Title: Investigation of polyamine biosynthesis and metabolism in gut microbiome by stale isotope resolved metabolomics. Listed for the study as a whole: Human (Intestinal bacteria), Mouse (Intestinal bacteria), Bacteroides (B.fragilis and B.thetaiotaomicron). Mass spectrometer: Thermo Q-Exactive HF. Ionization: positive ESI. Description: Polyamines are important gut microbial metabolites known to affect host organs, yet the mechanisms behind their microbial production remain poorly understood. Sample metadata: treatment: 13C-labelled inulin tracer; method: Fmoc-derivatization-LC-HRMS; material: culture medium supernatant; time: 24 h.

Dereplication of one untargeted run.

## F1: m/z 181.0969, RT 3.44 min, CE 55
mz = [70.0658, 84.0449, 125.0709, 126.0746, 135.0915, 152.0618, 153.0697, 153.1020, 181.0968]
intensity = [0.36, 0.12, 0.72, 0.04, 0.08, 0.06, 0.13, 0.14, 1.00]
Composition C9H13N2O2+; not identified further. May be an in-source fragment. Confidence 0.98.
Peak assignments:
- m/z 181.0968 precursor
- m/z 153.1020 C8H13N2O+ (loss of CO)
- m/z 135.0915 C8H11N2+ (loss of CH2O2)
- m/z 125.0709 C6H9N2O+ (loss of C3H4O)
- m/z 84.0449 C4H6NO+ (loss of C5H7NO)
- m/z 70.0658 C4H8N+

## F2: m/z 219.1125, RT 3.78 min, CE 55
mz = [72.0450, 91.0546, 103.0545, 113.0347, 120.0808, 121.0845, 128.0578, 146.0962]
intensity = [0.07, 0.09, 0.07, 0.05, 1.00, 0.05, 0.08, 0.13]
Ion C12H15N2O2+, likely [M+H]+ of C12H14N2O2; structure open. Class: Carboxylic acids and derivatives. Confidence 0.99.
Structure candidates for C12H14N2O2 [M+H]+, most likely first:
- Cyclo(L-Phe-Ala), CC1NC(=O)C(Cc2ccccc2)NC1=O: 0.45
- something else: 0.55
Peak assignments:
- m/z 146.0962 C10H12N+ (loss of C2H3NO2)
- m/z 120.0808 C8H10N+ (loss of C4H5NO2)
- m/z 113.0347 C4H5N2O2+
- m/z 103.0545 C8H7+
- m/z 91.0546 C7H7+
- m/z 72.0450 C3H6NO+

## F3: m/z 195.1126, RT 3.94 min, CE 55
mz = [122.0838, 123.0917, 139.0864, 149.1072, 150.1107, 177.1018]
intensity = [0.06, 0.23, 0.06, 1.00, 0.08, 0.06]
Ion C10H15N2O2+, likely [M+H]+ of C10H14N2O2; structure open. Class: Diazines. Confidence 0.96.
Structure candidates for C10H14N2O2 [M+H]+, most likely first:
- 4-(5,6-dimethylpyrazin-2-yl)butanoic acid, Cc1ncc(CCCC(=O)O)nc1C: 0.10
- Cc1cnc(C)c(CCCC(=O)O)n1 (in silico): 0.07
- Cc1cnc(CCCC(=O)O)c(C)n1 (in silico): 0.04
- something else: 0.79
Peak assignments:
- m/z 177.1018 C10H13N2O+ (loss of H2O)
- m/z 149.1072 C9H13N2+ (loss of CH2O2)
- m/z 139.0864 C7H11N2O+ (loss of C3H4O)
- m/z 123.0917 C7H11N2+ (loss of C3H4O2)

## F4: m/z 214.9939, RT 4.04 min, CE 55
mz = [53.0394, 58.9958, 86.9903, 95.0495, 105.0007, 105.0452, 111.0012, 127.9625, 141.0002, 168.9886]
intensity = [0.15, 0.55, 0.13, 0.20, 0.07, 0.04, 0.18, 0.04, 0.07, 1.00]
Ion C7H7N2O2S2+, likely [M+H]+ of C7H6N2O2S2; structure open. Confidence 0.99.
Structure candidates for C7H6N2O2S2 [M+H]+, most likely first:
- O=C(O)C1CSC(c2nccs2)=N1: 0.28
- O=C(O)C1CSC(c2cscn2)=N1: 0.19
- something else: 0.53
Peak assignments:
- m/z 168.9886 C6H5N2S2+ (loss of CH2O2)
- m/z 141.0002 C6H5O2S+ (loss of CH2N2S)
- m/z 127.9625 C4H2NS2+ (loss of C3H5NO2)
- m/z 111.0012 C4H3N2S+
- m/z 105.0452 C6H5N2+
- m/z 105.0007 C3H5O2S+
- m/z 95.0495 C6H7O+
- m/z 86.9903 C3H3OS+
- m/z 58.9958 C2H3S+
- m/z 53.0394 C4H5+

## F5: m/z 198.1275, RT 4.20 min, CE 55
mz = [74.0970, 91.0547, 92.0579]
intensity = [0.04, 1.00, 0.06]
Composition C14H16N+; not identified further. Class: Benzene and substituted derivatives. Confidence 1.00.
Peak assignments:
- m/z 91.0547 C7H7+

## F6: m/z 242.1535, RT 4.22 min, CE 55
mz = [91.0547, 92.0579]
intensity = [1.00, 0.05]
Composition C16H20NO+; not identified further. Class: Benzene and substituted derivatives. Confidence 1.00.
Peak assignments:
- m/z 91.0547 C7H7+

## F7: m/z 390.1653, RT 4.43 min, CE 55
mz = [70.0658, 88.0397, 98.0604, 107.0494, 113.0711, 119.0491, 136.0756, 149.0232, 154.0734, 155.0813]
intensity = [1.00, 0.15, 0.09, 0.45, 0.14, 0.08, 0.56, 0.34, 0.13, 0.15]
Ion C19H24N3O6+, likely [M+H]+ of C19H23N3O6; structure open. Confidence 0.93.
Peak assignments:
- m/z 155.0813 C7H11N2O2+
- m/z 154.0734 C7H10N2O2+•
- m/z 149.0232 C8H5O3+
- m/z 136.0756 C8H10NO+
- m/z 119.0491 C8H7O+
- m/z 113.0711 C5H9N2O+
- m/z 107.0494 C7H7O+
- m/z 98.0604 C5H8NO+
- m/z 88.0397 C3H6NO2+
- m/z 70.0658 C4H8N+

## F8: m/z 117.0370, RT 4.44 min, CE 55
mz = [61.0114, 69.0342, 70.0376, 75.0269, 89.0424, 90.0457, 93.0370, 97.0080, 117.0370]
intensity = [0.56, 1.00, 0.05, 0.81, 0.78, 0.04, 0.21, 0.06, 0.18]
Composition C5H9OS+; not identified further. Confidence 1.00.
Structure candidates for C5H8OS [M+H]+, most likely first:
- 3-methylsulfanylbut-2-enal, CSC(C)=CC=O: 0.23
- CSC=C(C)C=O (in silico): 0.12
- 2-methylsulfanylbut-2-enal, CC=C(C=O)SC: 0.09
- S-methyl 2-methylprop-2-enethioate, C=C(C)C(=O)SC: 0.04
- something else: 0.52
Peak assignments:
- m/z 117.0370 precursor
- m/z 89.0424 C4H9S+ (loss of CO)
- m/z 75.0269 C3H7S+ (loss of C2H2O)
- m/z 69.0342 C4H5O+ (loss of CH4S)
- m/z 61.0114 C2H5S+ (loss of C3H4O)

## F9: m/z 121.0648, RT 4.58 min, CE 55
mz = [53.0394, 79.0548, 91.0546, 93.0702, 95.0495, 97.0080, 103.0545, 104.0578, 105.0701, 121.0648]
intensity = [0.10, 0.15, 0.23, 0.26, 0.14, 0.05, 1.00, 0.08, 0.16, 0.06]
Composition C8H9O+; not identified further. Class: Benzene and substituted derivatives. Confidence 1.00.
Peak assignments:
- m/z 121.0648 precursor
- m/z 103.0545 C8H7+ (loss of H2O)
- m/z 95.0495 C6H7O+ (loss of C2H2)
- m/z 93.0702 C7H9+ (loss of CO)
- m/z 91.0546 C7H7+ (loss of CH2O)
- m/z 79.0548 C6H7+ (loss of C2H2O)
- m/z 53.0394 C4H5+ (loss of C4H4O)

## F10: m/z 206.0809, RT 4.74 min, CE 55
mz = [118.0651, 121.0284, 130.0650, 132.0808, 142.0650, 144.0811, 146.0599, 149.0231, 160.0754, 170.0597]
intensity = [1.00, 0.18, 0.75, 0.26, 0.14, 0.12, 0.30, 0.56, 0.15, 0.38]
C11H11NO3, [M+H]+: Indolelactic acid or an isomer (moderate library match). O=C(O)C(O)Cc1c[nH]c2ccccc12. Belongs to Organoheterocyclic compounds > Indoles and derivatives.
Peak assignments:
- m/z 170.0597 C11H8NO+ (loss of 2 H2O)
- m/z 160.0754 C10H10NO+ (loss of CH2O2)
- m/z 146.0599 C9H8NO+ (loss of C2H4O2)
- m/z 144.0811 C10H10N+ (loss of CH2O3)
- m/z 142.0650 C10H8N+ (loss of CH2O2 + H2O)
- m/z 132.0808 C9H10N+ (loss of C2H2O3)
- m/z 130.0650 C9H8N+ (loss of C2H4O3)
- m/z 118.0651 C8H8N+ (loss of C3H4O3)

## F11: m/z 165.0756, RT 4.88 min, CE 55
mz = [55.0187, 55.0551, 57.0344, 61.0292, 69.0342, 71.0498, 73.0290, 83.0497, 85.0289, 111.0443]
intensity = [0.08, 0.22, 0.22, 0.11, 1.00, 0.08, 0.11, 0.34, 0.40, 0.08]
Composition C6H13O5+; not identified further. Class: Organooxygen compounds. Confidence 1.00.
Structure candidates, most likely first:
- Mannitol, OCC(O)C(O)C(O)C(O)CO as [M+H-H2O]+: 0.30
- 1,5-anhydro-glucitol, OCC1OCC(O)C(O)C1O as [M+H]+: 0.08
- 2-(hydroxymethyl)pentane-1,2,3,4,5-pentol, OCC(O)C(O)C(O)(CO)CO as [M+H-H2O]+: 0.04
- OCC(O)C(O)C(O)CC(O)O as [M+H-H2O]+ (in silico): 0.03
- something else: 0.55
Peak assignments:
- m/z 111.0443 C6H7O2+ (loss of 3 H2O)
- m/z 85.0289 C4H5O2+ (loss of C2H8O3)
- m/z 83.0497 C5H7O+ (loss of CH6O4)
- m/z 73.0290 C3H5O2+ (loss of C3H8O3)
- m/z 71.0498 C4H7O+ (loss of C2H6O4)
- m/z 69.0342 C4H5O+ (loss of C2H8O4)
- m/z 61.0292 C2H5O2+
- m/z 57.0344 C3H5O+
- m/z 55.0551 C4H7+
- m/z 55.0187 C3H3O+

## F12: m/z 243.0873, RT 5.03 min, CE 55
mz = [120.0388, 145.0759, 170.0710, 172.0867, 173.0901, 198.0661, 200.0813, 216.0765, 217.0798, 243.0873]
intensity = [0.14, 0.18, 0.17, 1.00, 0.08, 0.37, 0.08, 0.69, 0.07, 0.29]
lumichrome, C12H10N4O2, [M+H]+, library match (level 2). SMILES Cc1cc2nc3[nH]c(=O)[nH]c(=O)c3nc2cc1C.
Peak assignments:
- m/z 243.0873 precursor
- m/z 216.0765 C11H10N3O2+ (loss of HCN)
- m/z 200.0813 C11H10N3O+ (loss of HNCO)
- m/z 198.0661 C11H8N3O+ (loss of CH3NO)
- m/z 172.0867 C10H10N3+ (loss of C2HNO2)
- m/z 170.0710 C10H8N3+ (loss of C2H3NO2)
- m/z 145.0759 C9H9N2+ (loss of C3H2N2O2)

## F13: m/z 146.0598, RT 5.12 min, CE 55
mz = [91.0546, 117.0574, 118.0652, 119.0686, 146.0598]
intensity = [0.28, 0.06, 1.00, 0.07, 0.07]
Composition C9H8NO+; not identified further. Confidence 1.00.
Peak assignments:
- m/z 146.0598 precursor
- m/z 118.0652 C8H8N+ (loss of CO)
- m/z 91.0546 C7H7+ (loss of C2HNO)

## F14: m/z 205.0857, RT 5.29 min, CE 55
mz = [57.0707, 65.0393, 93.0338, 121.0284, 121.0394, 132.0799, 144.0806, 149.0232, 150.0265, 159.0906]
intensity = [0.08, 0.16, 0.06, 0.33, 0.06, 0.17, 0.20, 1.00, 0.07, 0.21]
Composition C12H13O3+; not identified further. Class: Benzene and substituted derivatives. Confidence 0.99.
Structure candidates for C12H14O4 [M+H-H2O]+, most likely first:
- Diethyl phthalate, CCOC(=O)c1ccccc1C(=O)OCC: 0.07
- Monobutyl phthalate, CCCCOC(=O)c1ccccc1C(=O)O: 0.03
- something else: 0.90
Peak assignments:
- m/z 149.0232 C8H5O3+ (loss of C4H8)
- m/z 121.0284 C7H5O2+ (loss of C5H8O)
- m/z 93.0338 C6H5O+
- m/z 65.0393 C5H5+
- m/z 57.0707 C4H9+

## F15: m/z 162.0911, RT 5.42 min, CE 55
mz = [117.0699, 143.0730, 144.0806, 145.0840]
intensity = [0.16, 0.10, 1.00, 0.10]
Ion C10H12NO+, likely [M+H]+ of C10H11NO; structure open. Class: Indoles and derivatives. Confidence 0.96.
Structure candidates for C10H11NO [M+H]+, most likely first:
- Indole-3-ethanol, OCCc1c[nH]c2ccccc12: 0.32
- 2-(2H-isoindol-5-yl)ethanol, OCCc1ccc2c[nH]cc2c1: 0.03
- something else: 0.65
Peak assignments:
- m/z 144.0806 C10H10N+ (loss of H2O)
- m/z 143.0730 C10H9N+•
- m/z 117.0699 C9H9+ (loss of CH3NO)

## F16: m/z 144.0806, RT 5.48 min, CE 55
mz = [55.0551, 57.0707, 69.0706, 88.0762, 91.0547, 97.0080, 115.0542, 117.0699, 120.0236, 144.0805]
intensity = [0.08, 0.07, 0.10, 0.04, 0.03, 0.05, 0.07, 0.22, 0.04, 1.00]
Composition C10H10N+; not identified further. Confidence 0.98.
Peak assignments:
- m/z 144.0805 precursor
- m/z 117.0699 C9H9+ (loss of HCN)
- m/z 115.0542 C9H7+ (loss of CH3N)
- m/z 91.0547 C7H7+ (loss of C3H3N)
- m/z 55.0551 C4H7+ (loss of C6H3N)

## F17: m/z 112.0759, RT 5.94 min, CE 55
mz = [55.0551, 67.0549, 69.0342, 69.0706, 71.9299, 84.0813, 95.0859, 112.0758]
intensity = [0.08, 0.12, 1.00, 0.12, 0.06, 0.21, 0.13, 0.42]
Composition C6H10NO+; not identified further. Class: Pyrrolidines. Confidence 1.00.
Peak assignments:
- m/z 112.0758 precursor
- m/z 84.0813 C5H10N+ (loss of CO)
- m/z 69.0706 C5H9+ (loss of HNCO)
- m/z 69.0342 C4H5O+ (loss of C2H5N)
- m/z 67.0549 C5H7+ (loss of CH3NO)
- m/z 55.0551 C4H7+ (loss of C2H3NO)

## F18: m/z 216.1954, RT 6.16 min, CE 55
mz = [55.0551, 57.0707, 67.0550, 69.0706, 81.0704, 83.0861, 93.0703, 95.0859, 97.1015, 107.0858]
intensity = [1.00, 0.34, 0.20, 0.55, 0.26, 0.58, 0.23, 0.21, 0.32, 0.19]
Composition C12H26NO2+; not identified further. Confidence 1.00.
Peak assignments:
- m/z 107.0858 C8H11+
- m/z 97.1015 C7H13+
- m/z 95.0859 C7H11+
- m/z 93.0703 C7H9+
- m/z 83.0861 C6H11+
- m/z 81.0704 C6H9+
- m/z 69.0706 C5H9+
- m/z 67.0550 C5H7+
- m/z 57.0707 C4H9+
- m/z 55.0551 C4H7+

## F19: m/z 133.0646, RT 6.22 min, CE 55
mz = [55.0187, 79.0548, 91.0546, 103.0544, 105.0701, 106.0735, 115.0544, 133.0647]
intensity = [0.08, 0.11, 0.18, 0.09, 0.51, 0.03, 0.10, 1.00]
Ion C9H9O+, likely [M+H]+ of C9H8O; structure open. Confidence 0.72.
Structure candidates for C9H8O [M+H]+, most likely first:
- 6-methyl-1-benzofuran, Cc1ccc2ccoc2c1: 0.04
- 4-Methylbenzofuran, Cc1cccc2occc12: 0.03
- 5-methyl-1-benzofuran, Cc1ccc2occc2c1: 0.03
- something else: 0.90
Peak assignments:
- m/z 133.0647 precursor
- m/z 115.0544 C9H7+ (loss of H2O)
- m/z 105.0701 C8H9+ (loss of CO)
- m/z 103.0544 C8H7+ (loss of CH2O)
- m/z 91.0546 C7H7+ (loss of C2H2O)
- m/z 79.0548 C6H7+ (loss of C3H2O)
- m/z 55.0187 C3H3O+ (loss of C6H6)

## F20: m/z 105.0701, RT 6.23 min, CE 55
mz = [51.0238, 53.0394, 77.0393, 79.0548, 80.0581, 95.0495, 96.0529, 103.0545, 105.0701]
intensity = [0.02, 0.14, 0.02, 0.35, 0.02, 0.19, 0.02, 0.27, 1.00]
Composition C8H9+; not identified further. Confidence 1.00.
Peak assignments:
- m/z 105.0701 precursor
- m/z 79.0548 C6H7+ (loss of C2H2)
- m/z 77.0393 C6H5+ (loss of C2H4)
- m/z 53.0394 C4H5+ (loss of C4H4)
- m/z 51.0238 C4H3+ (loss of C4H6)

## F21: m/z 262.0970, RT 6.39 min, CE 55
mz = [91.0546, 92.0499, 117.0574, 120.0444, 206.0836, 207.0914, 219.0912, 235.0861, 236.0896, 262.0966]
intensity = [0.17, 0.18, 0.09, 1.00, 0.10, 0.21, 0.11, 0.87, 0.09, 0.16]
Ion C16H12N3O+, likely [M+H]+ of C16H11N3O; structure open. Confidence 0.98.
Structure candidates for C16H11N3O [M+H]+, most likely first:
- 3-phenyl-4H-pyrazolo[1,5-a]quinazolin-5-one, O=c1[nH]c2c(-c3ccccc3)cnn2c2ccccc12: 0.05
- N#CC(c1ccccc1)c1nc2ccccc2c(=O)[nH]1 (in silico): 0.04
- 3-(1H-indol-3-yl)quinazolin-4-one, O=c1c2ccccc2ncn1-c1c[nH]c2ccccc12: 0.04
- 2-(1H-indol-3-yl)quinazolin-4-(3H)-one, O=c1[nH]c(-c2c[nH]c3ccccc23)nc2ccccc12: 0.03
- something else: 0.84
Peak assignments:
- m/z 262.0966 precursor
- m/z 235.0861 C15H11N2O+ (loss of HCN)
- m/z 219.0912 C15H11N2+ (loss of HNCO)
- m/z 207.0914 C14H11N2+ (loss of C2HNO)
- m/z 206.0836 C14H10N2+•
- m/z 120.0444 C7H6NO+
- m/z 92.0499 C6H6N+
- m/z 91.0546 C7H7+

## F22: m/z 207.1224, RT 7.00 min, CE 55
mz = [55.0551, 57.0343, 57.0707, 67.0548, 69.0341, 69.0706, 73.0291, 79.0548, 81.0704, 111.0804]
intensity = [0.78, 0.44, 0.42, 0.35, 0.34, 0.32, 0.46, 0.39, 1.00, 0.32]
Ion C9H19O5+, likely [M+H]+ of C9H18O5; structure open. Confidence 0.94.
Structure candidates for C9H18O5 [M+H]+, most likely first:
- 2-(hydroxymethyl)-6-propan-2-yloxane-3,4,5-triol, CC(C)C1OC(CO)C(O)C(O)C1O: 0.11
- 2-(1,2-dihydroxyethyl)-5-propan-2-yloxolane-3,4-diol, CC(C)C1OC(C(O)CO)C(O)C1O: 0.04
- something else: 0.85
Peak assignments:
- m/z 111.0804 C7H11O+ (loss of C2H8O4)
- m/z 81.0704 C6H9+
- m/z 79.0548 C6H7+
- m/z 73.0291 C3H5O2+
- m/z 69.0706 C5H9+
- m/z 69.0341 C4H5O+
- m/z 67.0548 C5H7+
- m/z 57.0707 C4H9+
- m/z 57.0343 C3H5O+
- m/z 55.0551 C4H7+

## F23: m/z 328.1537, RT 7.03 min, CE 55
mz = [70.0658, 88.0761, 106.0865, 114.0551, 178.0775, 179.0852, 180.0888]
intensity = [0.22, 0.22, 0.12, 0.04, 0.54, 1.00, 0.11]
Ion C19H22NO4+, likely [M+H]+ of C19H21NO4; structure open. Class: Fluorenes. Confidence 0.98.
Structure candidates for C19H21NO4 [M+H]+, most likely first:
- CC(O)C(CO)NC(=O)OCC1c2ccccc2-c2ccccc21: 0.45
- 9H-fluoren-9-ylmethyl N,N-bis(2-hydroxyethyl)carbamate, O=C(OCC1c2ccccc2-c2ccccc21)N(CCO)CCO: 0.21
- something else: 0.34
Peak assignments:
- m/z 179.0852 C14H11+
- m/z 178.0775 C14H10+•
- m/z 114.0551 C5H8NO2+
- m/z 106.0865 C4H12NO2+
- m/z 88.0761 C4H10NO+
- m/z 70.0658 C4H8N+

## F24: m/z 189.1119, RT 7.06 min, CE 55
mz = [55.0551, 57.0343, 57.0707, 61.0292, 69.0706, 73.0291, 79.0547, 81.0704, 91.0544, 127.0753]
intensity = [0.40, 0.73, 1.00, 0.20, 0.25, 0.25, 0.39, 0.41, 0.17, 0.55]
Composition C9H17O4+; not identified further. Confidence 0.99.
Peak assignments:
- m/z 127.0753 C7H11O2+ (loss of C2H6O2)
- m/z 91.0544 C7H7+ (loss of C2H10O4)
- m/z 81.0704 C6H9+
- m/z 79.0547 C6H7+
- m/z 73.0291 C3H5O2+
- m/z 69.0706 C5H9+
- m/z 61.0292 C2H5O2+
- m/z 57.0707 C4H9+
- m/z 57.0343 C3H5O+
- m/z 55.0551 C4H7+

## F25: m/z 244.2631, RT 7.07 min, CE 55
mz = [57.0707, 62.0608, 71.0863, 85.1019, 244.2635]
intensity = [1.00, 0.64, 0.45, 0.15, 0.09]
Ion C15H34NO+, likely [M+H]+ of C15H33NO; structure open. Confidence 0.98.
Structure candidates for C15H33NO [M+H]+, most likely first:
- 2-(tridecan-2-ylamino)ethanol, CCCCCCCCCCCC(C)NCCO: 0.16
- something else: 0.84
Peak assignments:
- m/z 244.2635 precursor
- m/z 85.1019 C6H13+
- m/z 71.0863 C5H11+
- m/z 62.0608 C2H8NO+
- m/z 57.0707 C4H9+

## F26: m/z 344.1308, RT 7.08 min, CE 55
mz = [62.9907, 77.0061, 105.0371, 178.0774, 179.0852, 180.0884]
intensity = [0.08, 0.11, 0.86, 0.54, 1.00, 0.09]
Composition C19H22NO3S+; not identified further. Class: Fluorenes. Confidence 0.96.
Peak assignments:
- m/z 179.0852 C14H11+
- m/z 178.0774 C14H10+•
- m/z 105.0371 C4H9OS+
- m/z 77.0061 C2H5OS+
- m/z 62.9907 CH3OS+

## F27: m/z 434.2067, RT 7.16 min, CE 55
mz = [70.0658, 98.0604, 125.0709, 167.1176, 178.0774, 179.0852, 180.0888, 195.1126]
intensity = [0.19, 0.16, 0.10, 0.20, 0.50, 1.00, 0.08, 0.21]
Ion C25H28N3O4+, likely [M+H]+ of C25H27N3O4; structure open. Confidence 0.78.
Structure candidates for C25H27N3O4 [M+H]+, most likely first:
- O=C(NCCCC1NC(=O)C2CCCN2C1=O)OCC1c2ccccc2-c2ccccc21 (in silico): 0.20
- something else: 0.80
Peak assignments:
- m/z 195.1126 C10H15N2O2+
- m/z 179.0852 C14H11+
- m/z 178.0774 C14H10+•
- m/z 167.1176 C9H15N2O+
- m/z 125.0709 C6H9N2O+
- m/z 98.0604 C5H8NO+
- m/z 70.0658 C4H8N+

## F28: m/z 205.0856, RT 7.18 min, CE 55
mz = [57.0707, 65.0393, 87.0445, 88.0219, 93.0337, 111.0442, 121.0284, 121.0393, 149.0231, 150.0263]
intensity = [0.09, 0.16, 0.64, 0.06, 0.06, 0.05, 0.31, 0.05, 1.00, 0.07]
Composition C12H13O3+; not identified further. Confidence 1.00.
Peak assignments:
- m/z 149.0231 C8H5O3+ (loss of C4H8)
- m/z 121.0284 C7H5O2+ (loss of C5H8O)
- m/z 111.0442 C6H7O2+ (loss of C6H6O)
- m/z 93.0337 C6H5O+
- m/z 87.0445 C4H7O2+
- m/z 65.0393 C5H5+
- m/z 57.0707 C4H9+

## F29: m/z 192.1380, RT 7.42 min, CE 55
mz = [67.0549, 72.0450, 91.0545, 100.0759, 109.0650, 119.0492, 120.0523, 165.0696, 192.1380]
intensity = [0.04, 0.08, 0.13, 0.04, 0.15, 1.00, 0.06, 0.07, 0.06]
Composition C12H18NO+; not identified further. Confidence 1.00.
Peak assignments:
- m/z 192.1380 precursor
- m/z 119.0492 C8H7O+ (loss of C4H11N)
- m/z 109.0650 C7H9O+ (loss of C5H9N)
- m/z 100.0759 C5H10NO+ (loss of C7H8)
- m/z 91.0545 C7H7+
- m/z 72.0450 C3H6NO+
- m/z 67.0549 C5H7+

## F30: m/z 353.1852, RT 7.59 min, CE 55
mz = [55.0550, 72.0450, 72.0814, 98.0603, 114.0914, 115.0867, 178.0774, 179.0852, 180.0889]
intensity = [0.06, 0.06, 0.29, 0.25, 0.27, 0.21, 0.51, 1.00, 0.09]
Ion C21H25N2O3+, likely [M+H]+ of C21H24N2O3; structure open. Class: Fluorenes. Confidence 0.97.
Structure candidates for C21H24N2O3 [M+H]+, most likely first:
- CC(=O)NCCCCNC(=O)OCC1c2ccccc2-c2ccccc21 (in silico): 0.22
- something else: 0.78
Peak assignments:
- m/z 179.0852 C14H11+
- m/z 178.0774 C14H10+•
- m/z 115.0867 C5H11N2O+
- m/z 114.0914 C6H12NO+
- m/z 98.0603 C5H8NO+
- m/z 72.0814 C4H10N+
- m/z 72.0450 C3H6NO+
- m/z 55.0550 C4H7+

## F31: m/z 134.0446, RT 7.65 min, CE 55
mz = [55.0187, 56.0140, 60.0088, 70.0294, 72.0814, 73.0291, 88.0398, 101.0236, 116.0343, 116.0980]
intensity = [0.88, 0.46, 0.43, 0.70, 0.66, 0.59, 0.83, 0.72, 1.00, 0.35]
Ion C4H8NO4+, likely [M+H]+ of C4H7NO4; structure open. Confidence 0.99.
Structure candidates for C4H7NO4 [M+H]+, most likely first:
- 4-(hydroxyamino)-4-oxobutanoic acid, O=C(O)CCC(=O)NO: 0.44
- N,4-dihydroxy-2-oxobutanamide, O=C(CCO)C(=O)NO: 0.05
- N,4-dihydroxy-3-oxobutanamide, O=C(CO)CC(=O)NO: 0.05
- N-hydroperoxy-4-oxobutanamide, O=CCCC(=O)NOO: 0.05
- 3-(hydroxyamino)-2-methyl-3-oxopropanoic acid, CC(C(=O)O)C(=O)NO: 0.04
- something else: 0.37
Peak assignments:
- m/z 116.0343 C4H6NO3+ (loss of H2O)
- m/z 88.0398 C3H6NO2+ (loss of CH2O2)
- m/z 73.0291 C3H5O2+ (loss of CH3NO2)
- m/z 70.0294 C3H4NO+ (loss of CH2O2 + H2O)
- m/z 60.0088 CH2NO2+ (loss of C3H6O2)
- m/z 56.0140 C2H2NO+ (loss of C2H6O3)
- m/z 55.0187 C3H3O+ (loss of CH5NO3)

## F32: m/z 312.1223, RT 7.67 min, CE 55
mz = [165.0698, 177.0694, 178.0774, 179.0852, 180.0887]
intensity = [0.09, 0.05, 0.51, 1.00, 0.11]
Composition C18H18NO4+; not identified further. Confidence 0.98.
Peak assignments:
- m/z 179.0852 C14H11+
- m/z 178.0774 C14H10+•
- m/z 177.0694 C14H9+
- m/z 165.0698 C13H9+

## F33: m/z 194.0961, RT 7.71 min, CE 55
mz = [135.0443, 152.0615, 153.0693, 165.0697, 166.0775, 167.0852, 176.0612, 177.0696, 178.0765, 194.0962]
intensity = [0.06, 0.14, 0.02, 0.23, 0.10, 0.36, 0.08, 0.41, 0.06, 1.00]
Composition C14H12N+; not identified further. Confidence 1.00.
Peak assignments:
- m/z 194.0962 precursor
- m/z 177.0696 C14H9+ (loss of NH3)
- m/z 176.0612 C14H8+•
- m/z 167.0852 C13H11+ (loss of HCN)
- m/z 166.0775 C13H10+•
- m/z 165.0697 C13H9+ (loss of CH3N)
- m/z 153.0693 C12H9+ (loss of C2H3N)
- m/z 152.0615 C12H8+•

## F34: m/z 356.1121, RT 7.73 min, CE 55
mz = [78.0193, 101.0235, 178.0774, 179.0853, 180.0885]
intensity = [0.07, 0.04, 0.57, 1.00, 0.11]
Ion formula probably C19H18NO6+. Class: Fluorenes. Confidence 0.80.
Peak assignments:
- m/z 179.0853 C14H11+
- m/z 178.0774 C14H10+•
- m/z 101.0235 C4H5O3+
- m/z 78.0193 CH4NO3+

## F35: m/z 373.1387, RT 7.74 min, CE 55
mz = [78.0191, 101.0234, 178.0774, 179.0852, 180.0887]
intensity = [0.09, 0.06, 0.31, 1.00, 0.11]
Ion C19H21N2O6+, likely [M+NH4]+ of C19H17NO6; structure open. Class: Fluorenes. Confidence 0.97.
Structure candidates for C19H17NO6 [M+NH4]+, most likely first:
- O=C(O)CCC(=O)NOC(=O)OCC1c2ccccc2-c2ccccc21: 0.17
- O=C(O)CCC(=O)ONC(=O)OCC1c2ccccc2-c2ccccc21 (in silico): 0.06
- O=C(O)CCC(=O)NOC(=O)OCc1cccc2c1Cc1ccccc1-2: 0.03
- something else: 0.74
Peak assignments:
- m/z 179.0852 C14H11+
- m/z 178.0774 C14H10+•
- m/z 101.0234 C4H5O3+
- m/z 78.0191 CH4NO3+

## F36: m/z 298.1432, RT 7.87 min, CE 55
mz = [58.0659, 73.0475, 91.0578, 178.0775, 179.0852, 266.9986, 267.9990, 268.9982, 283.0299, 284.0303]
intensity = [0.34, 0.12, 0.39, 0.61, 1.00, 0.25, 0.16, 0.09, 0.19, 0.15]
Ion C18H20NO3+, likely [M+H]+ of C18H19NO3; structure open. Class: Fluorenes. Confidence 0.97.
Structure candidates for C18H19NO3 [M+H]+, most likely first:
- 9H-fluoren-9-ylmethyl N-(1-hydroxypropan-2-yl)carbamate, CC(CO)NC(=O)OCC1c2ccccc2-c2ccccc21: 0.19
- 9H-fluoren-9-ylmethyl N-(3-hydroxypropyl)carbamate, O=C(NCCCO)OCC1c2ccccc2-c2ccccc21: 0.04
- 9H-fluoren-9-ylmethyl N-(2-hydroxyethyl)-N-methylcarbamate, CN(CCO)C(=O)OCC1c2ccccc2-c2ccccc21: 0.03
- something else: 0.74
Peak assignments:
- m/z 179.0852 C14H11+
- m/z 178.0775 C14H10+•
- m/z 58.0659 C3H8N+

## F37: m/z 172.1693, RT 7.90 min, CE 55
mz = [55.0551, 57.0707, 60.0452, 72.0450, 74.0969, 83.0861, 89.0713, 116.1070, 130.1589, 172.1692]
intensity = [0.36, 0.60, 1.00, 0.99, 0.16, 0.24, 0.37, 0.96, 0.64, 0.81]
Ion C10H22NO+, likely [M+H]+ of C10H21NO; structure open. Class: Carboxylic acids and derivatives. Confidence 0.96.
Structure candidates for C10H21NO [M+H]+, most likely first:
- N,N-Dibutylacetamide, CCCCN(CCCC)C(C)=O: 0.50
- something else: 0.50
Peak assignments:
- m/z 172.1692 precursor
- m/z 130.1589 C8H20N+ (loss of C2H2O)
- m/z 116.1070 C6H14NO+ (loss of C4H8)
- m/z 83.0861 C6H11+ (loss of C4H11NO)
- m/z 74.0969 C4H12N+ (loss of C6H10O)
- m/z 72.0450 C3H6NO+
- m/z 60.0452 C2H6NO+
- m/z 57.0707 C4H9+
- m/z 55.0551 C4H7+

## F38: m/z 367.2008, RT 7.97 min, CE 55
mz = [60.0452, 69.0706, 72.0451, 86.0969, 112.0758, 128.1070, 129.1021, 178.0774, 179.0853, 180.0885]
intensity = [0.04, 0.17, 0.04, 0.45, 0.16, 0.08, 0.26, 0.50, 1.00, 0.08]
Ion C22H27N2O3+, likely [M+H]+ of C22H26N2O3; structure open. Class: Fluorenes. Confidence 0.99.
Structure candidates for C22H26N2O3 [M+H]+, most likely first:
- CC(=O)NCCCCCNC(=O)OCC1c2ccccc2-c2ccccc21 (in silico): 0.22
- something else: 0.78
Peak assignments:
- m/z 179.0853 C14H11+
- m/z 178.0774 C14H10+•
- m/z 129.1021 C6H13N2O+
- m/z 128.1070 C7H14NO+
- m/z 112.0758 C6H10NO+
- m/z 86.0969 C5H12N+
- m/z 72.0451 C3H6NO+
- m/z 69.0706 C5H9+
- m/z 60.0452 C2H6NO+
